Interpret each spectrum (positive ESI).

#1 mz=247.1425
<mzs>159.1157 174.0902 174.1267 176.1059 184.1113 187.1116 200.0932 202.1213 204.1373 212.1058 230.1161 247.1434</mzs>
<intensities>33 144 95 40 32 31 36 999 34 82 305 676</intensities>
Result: Ion formula C14H19N2O2+; adduct and structure open. Confidence 1.00. Observed at 4.8 min.
Peak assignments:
- m/z 174.0902 C11H12NO+ (loss of C3H7NO)
- m/z 174.1267 C12H16N+ (loss of C2H3NO2)
- m/z 176.1059 C11H14NO+ (loss of C3H5NO)
- m/z 202.1213 C13H16NO+ (loss of CH3NO)
- m/z 212.1058 C14H14NO+ (loss of H2O + NH3)
- m/z 230.1161 C14H16NO2+ (loss of NH3)
- m/z 247.1434 precursor

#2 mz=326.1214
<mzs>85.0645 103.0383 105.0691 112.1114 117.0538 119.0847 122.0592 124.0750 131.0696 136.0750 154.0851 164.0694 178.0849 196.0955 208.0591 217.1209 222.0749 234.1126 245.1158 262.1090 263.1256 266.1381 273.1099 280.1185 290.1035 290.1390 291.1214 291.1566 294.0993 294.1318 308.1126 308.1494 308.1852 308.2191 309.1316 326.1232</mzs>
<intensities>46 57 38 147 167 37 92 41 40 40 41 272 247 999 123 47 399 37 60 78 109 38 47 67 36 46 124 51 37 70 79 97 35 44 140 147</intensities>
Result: C15H20NO7+; most likely C15H19NO7 as [M+H]+. No structure assigned. Confidence 0.85. Observed at 4.8 min.
Peak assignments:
- m/z 85.0645 C5H9O+
- m/z 103.0383 C4H7O3+
- m/z 112.1114 C7H14N+
- m/z 117.0538 C5H9O3+
- m/z 122.0592 C7H8NO+
- m/z 124.0750 C7H10NO+
- m/z 154.0851 C8H12NO2+ (loss of C7H8O5)
- m/z 164.0694 C9H10NO2+ (loss of C6H10O5)
- m/z 178.0849 C10H12NO2+ (loss of C5H8O5)
- m/z 196.0955 C10H14NO3+ (loss of C5H6O4)
- m/z 208.0591 C10H10NO4+ (loss of C5H10O3)
- m/z 217.1209 C14H17O2+ (loss of CH3NO5)
- m/z 222.0749 C11H12NO4+ (loss of C4H8O3)
- m/z 326.1232 precursor

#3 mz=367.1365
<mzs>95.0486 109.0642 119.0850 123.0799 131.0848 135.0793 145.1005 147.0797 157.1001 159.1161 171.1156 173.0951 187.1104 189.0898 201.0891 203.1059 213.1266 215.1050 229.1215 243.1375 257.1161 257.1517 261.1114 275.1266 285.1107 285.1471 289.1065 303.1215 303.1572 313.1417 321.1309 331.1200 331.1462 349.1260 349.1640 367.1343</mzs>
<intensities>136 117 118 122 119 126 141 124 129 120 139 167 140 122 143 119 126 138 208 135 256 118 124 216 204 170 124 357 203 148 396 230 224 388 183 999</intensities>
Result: C18H23O8+; most likely C18H22O8 as [M+H]+. No structure assigned. Confidence 0.87. Observed at 4.8 min.
Peak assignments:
- m/z 95.0486 C6H7O+
- m/z 109.0642 C7H9O+
- m/z 119.0850 C9H11+
- m/z 123.0799 C8H11O+
- m/z 131.0848 C10H11+
- m/z 135.0793 C9H11O+
- m/z 145.1005 C11H13+
- m/z 147.0797 C10H11O+
- m/z 157.1001 C12H13+
- m/z 159.1161 C12H15+
- m/z 171.1156 C13H15+ (loss of C5H8O8)
- m/z 173.0951 C12H13O+ (loss of C6H10O7)
- m/z 187.1104 C13H15O+ (loss of C5H8O7)
- m/z 189.0898 C12H13O2+ (loss of C6H10O6)
- m/z 201.0891 C13H13O2+ (loss of C5H10O6)
- m/z 203.1059 C13H15O2+ (loss of C5H8O6)
- m/z 213.1266 C15H17O+ (loss of C3H6O7)
- m/z 215.1050 C14H15O2+ (loss of C4H8O6)
- m/z 229.1215 C15H17O2+ (loss of C3H6O6)
- m/z 257.1161 C16H17O3+ (loss of C2H6O5)
- m/z 261.1114 C15H17O4+ (loss of C3H6O4)
- m/z 275.1266 C16H19O4+ (loss of C2H4O4)
- m/z 285.1107 C17H17O4+ (loss of CH6O4)
- m/z 303.1215 C17H19O5+ (loss of CH2O2 + H2O)
- m/z 321.1309 C17H21O6+ (loss of CH2O2)
- m/z 349.1260 C18H21O7+ (loss of H2O)
- m/z 367.1343 precursor

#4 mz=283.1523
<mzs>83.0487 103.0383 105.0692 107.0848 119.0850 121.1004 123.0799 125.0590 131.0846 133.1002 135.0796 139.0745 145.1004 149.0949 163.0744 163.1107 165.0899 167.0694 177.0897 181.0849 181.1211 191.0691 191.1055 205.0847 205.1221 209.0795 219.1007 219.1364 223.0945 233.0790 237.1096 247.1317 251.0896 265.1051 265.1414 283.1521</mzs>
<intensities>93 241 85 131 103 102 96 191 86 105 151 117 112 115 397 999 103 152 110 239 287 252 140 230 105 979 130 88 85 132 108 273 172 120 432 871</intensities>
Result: Ion formula C15H23O5+; adduct and structure open. Confidence 1.00. Observed at 4.8 min.
Peak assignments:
- m/z 83.0487 C5H7O+
- m/z 103.0383 C4H7O3+ (loss of C11H16O2)
- m/z 105.0692 C8H9+ (loss of C7H14O5)
- m/z 107.0848 C8H11+ (loss of C7H12O5)
- m/z 119.0850 C9H11+ (loss of C6H12O5)
- m/z 121.1004 C9H13+ (loss of C6H10O5)
- m/z 123.0799 C8H11O+ (loss of C7H12O4)
- m/z 125.0590 C7H9O2+ (loss of C8H14O3)
- m/z 131.0846 C10H11+ (loss of C5H12O5)
- m/z 133.1002 C10H13+ (loss of C5H10O5)
- m/z 135.0796 C9H11O+ (loss of C6H12O4)
- m/z 139.0745 C8H11O2+ (loss of C7H12O3)
- m/z 145.1004 C11H13+ (loss of C4H10O5)
- m/z 149.0949 C10H13O+ (loss of C5H10O4)
- m/z 163.0744 C10H11O2+ (loss of C5H12O3)
- m/z 163.1107 C11H15O+ (loss of C4H8O4)
- m/z 165.0899 C10H13O2+ (loss of C5H10O3)
- m/z 167.0694 C9H11O3+ (loss of C6H12O2)
- m/z 177.0897 C11H13O2+ (loss of C4H10O3)
- m/z 181.0849 C10H13O3+ (loss of C5H10O2)
- m/z 181.1211 C11H17O2+ (loss of C4H6O3)
- m/z 191.1055 C12H15O2+ (loss of C3H8O3)
- m/z 205.0847 C12H13O3+ (loss of C3H10O2)
- m/z 209.0795 C11H13O4+ (loss of C4H10O)
- m/z 219.1007 C13H15O3+ (loss of C2H8O2)
- m/z 219.1364 C14H19O2+ (loss of CH2O2 + H2O)
- m/z 223.0945 C12H15O4+ (loss of C3H8O)
- m/z 247.1317 C15H19O3+ (loss of 2 H2O)
- m/z 265.1414 C15H21O4+ (loss of H2O)
- m/z 283.1521 precursor

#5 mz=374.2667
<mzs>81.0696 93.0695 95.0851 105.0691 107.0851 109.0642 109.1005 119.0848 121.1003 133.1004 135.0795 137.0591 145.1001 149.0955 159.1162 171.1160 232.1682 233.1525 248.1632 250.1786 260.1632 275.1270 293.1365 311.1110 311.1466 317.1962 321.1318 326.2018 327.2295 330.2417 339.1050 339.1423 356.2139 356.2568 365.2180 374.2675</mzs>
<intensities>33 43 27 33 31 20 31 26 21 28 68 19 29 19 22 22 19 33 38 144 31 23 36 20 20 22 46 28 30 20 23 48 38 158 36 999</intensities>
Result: C23H36NO3+; most likely C23H35NO3 as [M+H]+. No structure assigned. Confidence 0.85. Observed at 4.9 min.
Peak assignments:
- m/z 81.0696 C6H9+
- m/z 93.0695 C7H9+
- m/z 95.0851 C7H11+
- m/z 105.0691 C8H9+
- m/z 107.0851 C8H11+
- m/z 109.0642 C7H9O+
- m/z 109.1005 C8H13+
- m/z 119.0848 C9H11+
- m/z 121.1003 C9H13+
- m/z 133.1004 C10H13+
- m/z 135.0795 C9H11O+
- m/z 137.0591 C8H9O2+
- m/z 145.1001 C11H13+
- m/z 149.0955 C10H13O+
- m/z 159.1162 C12H15+
- m/z 171.1160 C13H15+
- m/z 232.1682 C15H22NO+ (loss of C8H14O2)
- m/z 233.1525 C15H21O2+ (loss of C8H15NO)
- m/z 248.1632 C15H22NO2+ (loss of C8H14O)
- m/z 250.1786 C15H24NO2+ (loss of C8H12O)
- m/z 260.1632 C16H22NO2+ (loss of C7H14O)
- m/z 317.1962 C19H27NO3+•
- m/z 327.2295 C22H31O2+ (loss of CH5NO)
- m/z 356.2568 C23H34NO2+ (loss of H2O)
- m/z 374.2675 precursor

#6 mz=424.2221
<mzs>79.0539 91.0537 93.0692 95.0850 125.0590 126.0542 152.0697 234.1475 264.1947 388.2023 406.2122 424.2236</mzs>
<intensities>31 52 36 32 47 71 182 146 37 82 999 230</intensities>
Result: C23H35ClNO4+; most likely C23H34ClNO4 as [M+H]+. No structure assigned. Confidence 0.90. Observed at 4.9 min.
Peak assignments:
- m/z 91.0537 C7H7+
- m/z 125.0590 C7H9O2+
- m/z 126.0542 C6H8NO2+
- m/z 152.0697 C8H10NO2+
- m/z 234.1475 C14H20NO2+ (loss of C9H15ClO2)
- m/z 388.2023 C23H31ClNO2+ (loss of 2 H2O)
- m/z 406.2122 C23H33ClNO3+ (loss of H2O)
- m/z 424.2236 precursor

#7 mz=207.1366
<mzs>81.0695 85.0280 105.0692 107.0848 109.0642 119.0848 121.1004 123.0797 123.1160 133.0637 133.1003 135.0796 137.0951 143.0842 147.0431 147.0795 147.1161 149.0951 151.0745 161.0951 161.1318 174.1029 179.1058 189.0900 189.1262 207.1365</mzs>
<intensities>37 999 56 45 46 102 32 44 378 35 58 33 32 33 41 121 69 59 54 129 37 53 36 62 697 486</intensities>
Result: Ion formula C13H19O2+; adduct and structure open. Confidence 0.99. Observed at 4.9 min.
Peak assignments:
- m/z 85.0280 C4H5O2+ (loss of C9H14)
- m/z 105.0692 C8H9+ (loss of C5H10O2)
- m/z 107.0848 C8H11+ (loss of C5H8O2)
- m/z 109.0642 C7H9O+ (loss of C6H10O)
- m/z 119.0848 C9H11+ (loss of C4H8O2)
- m/z 123.0797 C8H11O+ (loss of C5H8O)
- m/z 123.1160 C9H15+ (loss of C4H4O2)
- m/z 133.1003 C10H13+ (loss of C3H6O2)
- m/z 147.0795 C10H11O+ (loss of C3H8O)
- m/z 147.1161 C11H15+ (loss of C2H4O2)
- m/z 149.0951 C10H13O+ (loss of C3H6O)
- m/z 151.0745 C9H11O2+ (loss of C4H8)
- m/z 161.0951 C11H13O+ (loss of C2H6O)
- m/z 189.1262 C13H17O+ (loss of H2O)
- m/z 207.1365 precursor

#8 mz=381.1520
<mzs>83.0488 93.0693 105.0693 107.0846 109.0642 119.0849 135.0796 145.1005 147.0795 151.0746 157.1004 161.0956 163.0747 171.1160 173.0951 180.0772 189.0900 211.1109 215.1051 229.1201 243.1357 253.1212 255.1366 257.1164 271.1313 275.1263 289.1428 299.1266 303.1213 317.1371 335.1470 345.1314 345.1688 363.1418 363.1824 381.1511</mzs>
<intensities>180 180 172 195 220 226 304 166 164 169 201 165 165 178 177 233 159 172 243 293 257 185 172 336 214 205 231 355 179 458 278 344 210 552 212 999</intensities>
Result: C19H25O8+; most likely C19H24O8 as [M+H]+. No structure assigned. Confidence 0.92. Observed at 4.9 min.
Peak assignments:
- m/z 83.0488 C5H7O+
- m/z 93.0693 C7H9+
- m/z 105.0693 C8H9+
- m/z 107.0846 C8H11+
- m/z 109.0642 C7H9O+
- m/z 119.0849 C9H11+
- m/z 135.0796 C9H11O+
- m/z 145.1005 C11H13+
- m/z 147.0795 C10H11O+
- m/z 151.0746 C9H11O2+
- m/z 157.1004 C12H13+
- m/z 161.0956 C11H13O+
- m/z 163.0747 C10H11O2+
- m/z 171.1160 C13H15+
- m/z 173.0951 C12H13O+
- m/z 180.0772 C10H12O3+•
- m/z 189.0900 C12H13O2+ (loss of C7H12O6)
- m/z 211.1109 C15H15O+ (loss of C4H10O7)
- m/z 215.1051 C14H15O2+ (loss of C5H10O6)
- m/z 229.1201 C15H17O2+ (loss of C4H8O6)
- m/z 243.1357 C16H19O2+ (loss of C3H6O6)
- m/z 253.1212 C17H17O2+ (loss of C2H8O6)
- m/z 255.1366 C17H19O2+ (loss of C2H6O6)
- m/z 257.1164 C16H17O3+ (loss of C3H8O5)
- m/z 271.1313 C17H19O3+ (loss of C2H6O5)
- m/z 275.1263 C16H19O4+ (loss of C3H6O4)
- m/z 299.1266 C18H19O4+ (loss of CH6O4)
- m/z 303.1213 C17H19O5+ (loss of C2H6O3)
- m/z 317.1371 C18H21O5+ (loss of CH2O2 + H2O)
- m/z 335.1470 C18H23O6+ (loss of CH2O2)
- m/z 345.1314 C19H21O6+ (loss of 2 H2O)
- m/z 363.1418 C19H23O7+ (loss of H2O)
- m/z 381.1511 precursor

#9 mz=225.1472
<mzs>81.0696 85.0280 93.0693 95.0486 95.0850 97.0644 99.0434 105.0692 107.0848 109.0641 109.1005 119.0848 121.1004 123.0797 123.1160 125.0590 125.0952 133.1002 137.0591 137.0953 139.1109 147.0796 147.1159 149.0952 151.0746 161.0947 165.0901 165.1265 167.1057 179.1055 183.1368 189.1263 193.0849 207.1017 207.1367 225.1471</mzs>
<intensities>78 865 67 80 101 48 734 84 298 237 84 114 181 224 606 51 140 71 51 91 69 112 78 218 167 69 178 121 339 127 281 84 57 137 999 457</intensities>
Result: Ion formula C13H21O3+; adduct and structure open. Confidence 1.00. Observed at 5.0 min.
Peak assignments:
- m/z 81.0696 C6H9+ (loss of C7H12O3)
- m/z 85.0280 C4H5O2+ (loss of C9H16O)
- m/z 93.0693 C7H9+ (loss of C6H12O3)
- m/z 95.0486 C6H7O+ (loss of C7H14O2)
- m/z 95.0850 C7H11+ (loss of C6H10O3)
- m/z 97.0644 C6H9O+ (loss of C7H12O2)
- m/z 99.0434 C5H7O2+ (loss of C8H14O)
- m/z 105.0692 C8H9+ (loss of C5H12O3)
- m/z 107.0848 C8H11+ (loss of C5H10O3)
- m/z 109.0641 C7H9O+ (loss of C6H12O2)
- m/z 109.1005 C8H13+ (loss of C5H8O3)
- m/z 119.0848 C9H11+ (loss of C4H10O3)
- m/z 121.1004 C9H13+ (loss of C4H8O3)
- m/z 123.0797 C8H11O+ (loss of C5H10O2)
- m/z 123.1160 C9H15+ (loss of C4H6O3)
- m/z 125.0590 C7H9O2+ (loss of C6H12O)
- m/z 125.0952 C8H13O+ (loss of C5H8O2)
- m/z 133.1002 C10H13+ (loss of C3H8O3)
- m/z 137.0591 C8H9O2+ (loss of C5H12O)
- m/z 137.0953 C9H13O+ (loss of C4H8O2)
- m/z 139.1109 C9H15O+ (loss of C4H6O2)
- m/z 147.0796 C10H11O+ (loss of C3H10O2)
- m/z 147.1159 C11H15+ (loss of C2H6O3)
- m/z 149.0952 C10H13O+ (loss of C3H8O2)
- m/z 151.0746 C9H11O2+ (loss of C4H10O)
- m/z 161.0947 C11H13O+ (loss of C2H8O2)
- m/z 165.0901 C10H13O2+ (loss of C3H8O)
- m/z 165.1265 C11H17O+ (loss of C2H4O2)
- m/z 167.1057 C10H15O2+ (loss of C3H6O)
- m/z 179.1055 C11H15O2+ (loss of C2H6O)
- m/z 183.1368 C11H19O2+ (loss of C2H2O)
- m/z 189.1263 C13H17O+ (loss of 2 H2O)
- m/z 207.1367 C13H19O2+ (loss of H2O)
- m/z 225.1471 precursor

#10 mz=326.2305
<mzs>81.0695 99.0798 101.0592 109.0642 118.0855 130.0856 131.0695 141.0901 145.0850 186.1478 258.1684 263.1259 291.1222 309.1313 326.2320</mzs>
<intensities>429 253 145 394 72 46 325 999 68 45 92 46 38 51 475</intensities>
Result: Ion formula C18H32NO4+; adduct and structure open. Confidence 0.99. Observed at 5.0 min.
Peak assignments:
- m/z 81.0695 C6H9+
- m/z 99.0798 C6H11O+
- m/z 101.0592 C5H9O2+
- m/z 109.0642 C7H9O+
- m/z 118.0855 C5H12NO2+
- m/z 130.0856 C6H12NO2+ (loss of C12H20O2)
- m/z 131.0695 C6H11O3+ (loss of C12H21NO)
- m/z 141.0901 C8H13O2+ (loss of C10H19NO2)
- m/z 145.0850 C7H13O3+ (loss of C11H19NO)
- m/z 186.1478 C10H20NO2+ (loss of C8H12O2)
- m/z 258.1684 C13H24NO4+ (loss of C5H8)
- m/z 326.2320 precursor

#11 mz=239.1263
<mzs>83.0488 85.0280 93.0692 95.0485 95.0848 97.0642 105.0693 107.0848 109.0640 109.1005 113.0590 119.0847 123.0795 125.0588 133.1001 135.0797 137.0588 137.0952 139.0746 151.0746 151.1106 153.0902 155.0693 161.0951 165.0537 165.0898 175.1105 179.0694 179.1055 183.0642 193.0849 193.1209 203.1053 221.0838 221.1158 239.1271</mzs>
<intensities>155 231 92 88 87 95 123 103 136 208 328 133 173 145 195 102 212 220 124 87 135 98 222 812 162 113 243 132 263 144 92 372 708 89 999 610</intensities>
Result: C13H19O4+; most likely C13H18O4 as [M+H]+. No structure assigned. Confidence 0.81. Observed at 5.0 min.
Peak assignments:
- m/z 83.0488 C5H7O+ (loss of C8H12O3)
- m/z 85.0280 C4H5O2+ (loss of C9H14O2)
- m/z 93.0692 C7H9+ (loss of C6H10O4)
- m/z 95.0485 C6H7O+ (loss of C7H12O3)
- m/z 95.0848 C7H11+ (loss of C6H8O4)
- m/z 97.0642 C6H9O+ (loss of C7H10O3)
- m/z 105.0693 C8H9+ (loss of C5H10O4)
- m/z 107.0848 C8H11+ (loss of C5H8O4)
- m/z 109.0640 C7H9O+ (loss of C6H10O3)
- m/z 109.1005 C8H13+ (loss of C5H6O4)
- m/z 113.0590 C6H9O2+ (loss of C7H10O2)
- m/z 119.0847 C9H11+ (loss of C4H8O4)
- m/z 123.0795 C8H11O+ (loss of C5H8O3)
- m/z 125.0588 C7H9O2+ (loss of C6H10O2)
- m/z 133.1001 C10H13+ (loss of C3H6O4)
- m/z 135.0797 C9H11O+ (loss of C4H8O3)
- m/z 137.0588 C8H9O2+ (loss of C5H10O2)
- m/z 137.0952 C9H13O+ (loss of C4H6O3)
- m/z 139.0746 C8H11O2+ (loss of C5H8O2)
- m/z 151.0746 C9H11O2+ (loss of C4H8O2)
- m/z 151.1106 C10H15O+ (loss of C3H4O3)
- m/z 153.0902 C9H13O2+ (loss of C4H6O2)
- m/z 155.0693 C8H11O3+ (loss of C5H8O)
- m/z 161.0951 C11H13O+ (loss of C2H6O3)
- m/z 165.0537 C9H9O3+ (loss of C4H10O)
- m/z 165.0898 C10H13O2+ (loss of C3H6O2)
- m/z 175.1105 C12H15O+ (loss of CH2O2 + H2O)
- m/z 179.0694 C10H11O3+ (loss of C3H8O)
- m/z 179.1055 C11H15O2+ (loss of C2H4O2)
- m/z 183.0642 C9H11O4+ (loss of C4H8)
- m/z 193.0849 C11H13O3+ (loss of C2H6O)
- m/z 193.1209 C12H17O2+ (loss of CH2O2)
- m/z 203.1053 C13H15O2+ (loss of 2 H2O)
- m/z 221.1158 C13H17O3+ (loss of H2O)
- m/z 239.1271 precursor

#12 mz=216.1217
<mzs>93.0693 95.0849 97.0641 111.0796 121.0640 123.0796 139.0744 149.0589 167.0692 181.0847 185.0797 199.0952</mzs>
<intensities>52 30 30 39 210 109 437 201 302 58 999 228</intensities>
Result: Ion formula C10H18NO4+; adduct and structure open. Confidence 1.00. Observed at 5.0 min.
Peak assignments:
- m/z 93.0693 C7H9+ (loss of C3H9NO4)
- m/z 121.0640 C8H9O+ (loss of C2H9NO3)
- m/z 123.0796 C8H11O+ (loss of C2H7NO3)
- m/z 139.0744 C8H11O2+ (loss of C2H7NO2)
- m/z 149.0589 C9H9O2+ (loss of CH9NO2)
- m/z 167.0692 C9H11O3+ (loss of CH7NO)
- m/z 181.0847 C10H13O3+ (loss of H2O + NH3)
- m/z 185.0797 C9H13O4+ (loss of CH5N)
- m/z 199.0952 C10H15O4+ (loss of NH3)

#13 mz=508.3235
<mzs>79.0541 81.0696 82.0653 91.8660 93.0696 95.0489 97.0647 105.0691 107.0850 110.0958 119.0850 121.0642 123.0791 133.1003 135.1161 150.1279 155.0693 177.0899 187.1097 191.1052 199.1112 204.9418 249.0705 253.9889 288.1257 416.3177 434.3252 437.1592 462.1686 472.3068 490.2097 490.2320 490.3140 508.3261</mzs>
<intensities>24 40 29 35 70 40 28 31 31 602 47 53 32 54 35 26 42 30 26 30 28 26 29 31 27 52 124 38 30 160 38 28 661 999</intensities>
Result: Ion formula C28H46NO7+; adduct and structure open. Confidence 1.00. Observed at 5.0 min.
Peak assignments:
- m/z 81.0696 C6H9+
- m/z 82.0653 C5H8N+
- m/z 93.0696 C7H9+
- m/z 95.0489 C6H7O+
- m/z 97.0647 C6H9O+
- m/z 105.0691 C8H9+
- m/z 107.0850 C8H11+
- m/z 110.0958 C7H12N+
- m/z 119.0850 C9H11+
- m/z 121.0642 C8H9O+
- m/z 123.0791 C8H11O+
- m/z 133.1003 C10H13+
- m/z 135.1161 C10H15+
- m/z 155.0693 C8H11O3+
- m/z 177.0899 C11H13O2+
- m/z 191.1052 C12H15O2+
- m/z 199.1112 C14H15O+
- m/z 490.3140 C28H44NO6+ (loss of H2O)
- m/z 508.3261 precursor

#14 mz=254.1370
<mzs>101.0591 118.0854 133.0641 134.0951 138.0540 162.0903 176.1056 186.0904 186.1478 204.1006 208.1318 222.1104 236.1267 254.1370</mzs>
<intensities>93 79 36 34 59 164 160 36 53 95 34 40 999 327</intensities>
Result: C13H20NO4+; most likely C13H19NO4 as [M+H]+. No structure assigned. Confidence 0.97. Observed at 5.0 min.
Peak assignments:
- m/z 101.0591 C5H9O2+ (loss of C8H11NO2)
- m/z 118.0854 C5H12NO2+ (loss of C8H8O2)
- m/z 138.0540 C7H8NO2+ (loss of C6H12O2)
- m/z 162.0903 C10H12NO+ (loss of C3H8O3)
- m/z 176.1056 C11H14NO+ (loss of C2H6O3)
- m/z 204.1006 C12H14NO2+ (loss of CH6O2)
- m/z 236.1267 C13H18NO3+ (loss of H2O)
- m/z 254.1370 precursor

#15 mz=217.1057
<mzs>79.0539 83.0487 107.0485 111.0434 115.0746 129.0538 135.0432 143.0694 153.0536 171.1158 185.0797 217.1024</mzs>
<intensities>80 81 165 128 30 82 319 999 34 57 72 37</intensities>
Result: C10H17O5+; most likely C10H16O5 as [M+H]+. No structure assigned. Confidence 0.95. Observed at 5.0 min.
Peak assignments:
- m/z 79.0539 C6H7+ (loss of C4H10O5)
- m/z 83.0487 C5H7O+ (loss of C5H10O4)
- m/z 107.0485 C7H7O+ (loss of C3H10O4)
- m/z 111.0434 C6H7O2+ (loss of C4H10O3)
- m/z 129.0538 C6H9O3+ (loss of C4H8O2)
- m/z 135.0432 C8H7O2+ (loss of C2H10O3)
- m/z 143.0694 C7H11O3+ (loss of C3H6O2)
- m/z 185.0797 C9H13O4+ (loss of CH4O)
Possible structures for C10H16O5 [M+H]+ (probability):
- 0.27 methyl 2-[5-(2-methoxy-2-oxoethyl)oxolan-2-yl]acetate, COC(=O)CC1CCC(CC(=O)OC)O1
- 0.04 COC(=O)CCC1OC1CCC(=O)OC
- 0.69 not listed

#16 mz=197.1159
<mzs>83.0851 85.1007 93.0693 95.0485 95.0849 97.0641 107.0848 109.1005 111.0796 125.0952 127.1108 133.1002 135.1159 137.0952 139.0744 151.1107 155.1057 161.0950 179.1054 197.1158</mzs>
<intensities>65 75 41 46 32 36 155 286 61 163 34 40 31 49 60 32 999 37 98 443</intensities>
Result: Ion formula C11H17O3+; adduct and structure open. Confidence 1.00. Observed at 5.0 min.
Peak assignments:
- m/z 83.0851 C6H11+ (loss of C5H6O3)
- m/z 85.1007 C6H13+ (loss of C5H4O3)
- m/z 93.0693 C7H9+ (loss of C4H8O3)
- m/z 95.0485 C6H7O+ (loss of C5H10O2)
- m/z 107.0848 C8H11+ (loss of C3H6O3)
- m/z 109.1005 C8H13+ (loss of C3H4O3)
- m/z 111.0796 C7H11O+ (loss of C4H6O2)
- m/z 125.0952 C8H13O+ (loss of C3H4O2)
- m/z 133.1002 C10H13+ (loss of CH2O2 + H2O)
- m/z 137.0952 C9H13O+ (loss of C2H4O2)
- m/z 139.0744 C8H11O2+ (loss of C3H6O)
- m/z 155.1057 C9H15O2+ (loss of C2H2O)
- m/z 179.1054 C11H15O2+ (loss of H2O)
- m/z 197.1158 precursor

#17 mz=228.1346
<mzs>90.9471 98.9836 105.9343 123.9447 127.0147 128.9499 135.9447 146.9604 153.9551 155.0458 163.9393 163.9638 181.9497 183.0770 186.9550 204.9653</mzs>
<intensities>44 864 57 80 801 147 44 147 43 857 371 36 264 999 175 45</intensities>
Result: C8H23NO4P+; most likely C8H19O4P as [M+NH4]+. No structure assigned. Confidence 0.93. Observed at 5.1 min.
Peak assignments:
- m/z 98.9836 H4O4P+ (loss of C8H19N)
- m/z 127.0147 C2H8O4P+ (loss of C6H15N)
- m/z 155.0458 C4H12O4P+ (loss of C4H11N)
- m/z 183.0770 C6H16O4P+ (loss of C2H7N)
Possible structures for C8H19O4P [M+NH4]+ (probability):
- 0.40 butyl diethyl phosphate, CCCCOP(=O)(OCC)OCC
- 0.03 diethyl 2-methylpropyl phosphate, CCOP(=O)(OCC)OCC(C)C
- 0.57 not listed

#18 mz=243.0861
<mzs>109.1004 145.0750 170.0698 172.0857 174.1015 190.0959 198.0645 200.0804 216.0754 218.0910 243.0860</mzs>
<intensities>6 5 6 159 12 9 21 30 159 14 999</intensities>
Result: Level 2: lumichrome | C12H10N4O2 | [M+H]+ | Cc1cc2nc3nc(O)nc(O)c3nc2cc1C. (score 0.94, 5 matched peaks). Observed at 5.1 min.
Peak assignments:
- m/z 172.0857 C10H10N3+ (loss of C2HNO2)
- m/z 198.0645 C11H8N3O+ (loss of CH3NO)
- m/z 200.0804 C11H10N3O+ (loss of HNCO)
- m/z 216.0754 C11H10N3O2+ (loss of HCN)
- m/z 243.0860 precursor

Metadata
Source given for the study: environmental samples
Mass spectrometer: Q Exactive
Bloom: 3
Extract: PPL solid-phase extraction
Material: seawater dissolved organic matter
Setting: BEAST 2018 mesocosm experiment
Dataset: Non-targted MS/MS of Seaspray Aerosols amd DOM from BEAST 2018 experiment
Tags: DOM, Seaspray, Aerosol
